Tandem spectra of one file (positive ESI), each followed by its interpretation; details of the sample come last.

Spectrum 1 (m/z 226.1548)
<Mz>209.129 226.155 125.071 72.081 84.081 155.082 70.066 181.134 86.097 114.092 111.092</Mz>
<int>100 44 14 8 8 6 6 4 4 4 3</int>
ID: Likely formula C11H19N3O2 ([M+H]+, ion C11H20N3O2+). Class: Carboxylic acids and derivatives. Elutes at 2.1 min.
Candidates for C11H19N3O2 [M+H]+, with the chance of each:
- NCCCCC1NC(=O)C2CCCN2C1=O, p=40%
- not listed, p=60%

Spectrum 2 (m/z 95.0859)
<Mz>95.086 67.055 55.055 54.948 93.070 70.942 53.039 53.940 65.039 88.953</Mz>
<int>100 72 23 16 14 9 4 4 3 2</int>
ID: Composition C7H11+; not identified further. Elutes at 2.1 min.
Candidates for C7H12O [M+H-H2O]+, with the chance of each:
- 2E,4Z-Heptadien-1-ol, CCC=CC=CCO, p=13%
- not listed, p=87%

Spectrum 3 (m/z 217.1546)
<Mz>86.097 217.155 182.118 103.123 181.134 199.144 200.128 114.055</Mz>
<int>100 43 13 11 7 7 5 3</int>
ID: Likely formula C10H20N2O3 ([M+H]+, ion C10H21N2O3+). Elutes at 2.2 min.
Candidates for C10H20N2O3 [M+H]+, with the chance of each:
- 5-(5-aminopentylamino)-5-oxopentanoic acid, NCCCCCNC(=O)CCCC(=O)O (in silico), p=19%
- not listed, p=81%

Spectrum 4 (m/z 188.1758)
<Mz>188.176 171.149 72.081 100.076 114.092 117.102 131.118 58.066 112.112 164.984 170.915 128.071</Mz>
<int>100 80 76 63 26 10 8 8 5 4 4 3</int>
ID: C9H21N3O, seen as [M+H]+; assigned to N8-Acetylspermidine, CC(=O)NCCCCNCCCN. Class: Carboximidic acids and derivatives. Elutes at 2.2 min.
Candidates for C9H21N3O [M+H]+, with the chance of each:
- N8-Acetylspermidine, CC(=O)NCCCCNCCCN, p=94%
- not listed, p=6%

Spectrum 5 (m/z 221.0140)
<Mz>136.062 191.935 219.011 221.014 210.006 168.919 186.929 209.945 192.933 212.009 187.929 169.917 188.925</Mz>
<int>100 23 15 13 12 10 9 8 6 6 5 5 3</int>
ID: Unassigned. Elutes at 2.2 min.

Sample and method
Organism or sample type: Caenorhabditis elegans
Acquired on: Q Exactive HF
Genotype: glo-1 null mutant
Material: spent medium (exo-metabolome)
Method: MS2 acquisition: top5
Study: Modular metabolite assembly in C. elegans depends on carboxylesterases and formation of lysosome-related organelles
Tags: metabolomics, C. elegans, carboxylesterase, biosynthesis, Lysosome related organelles, Gut granules
Accession: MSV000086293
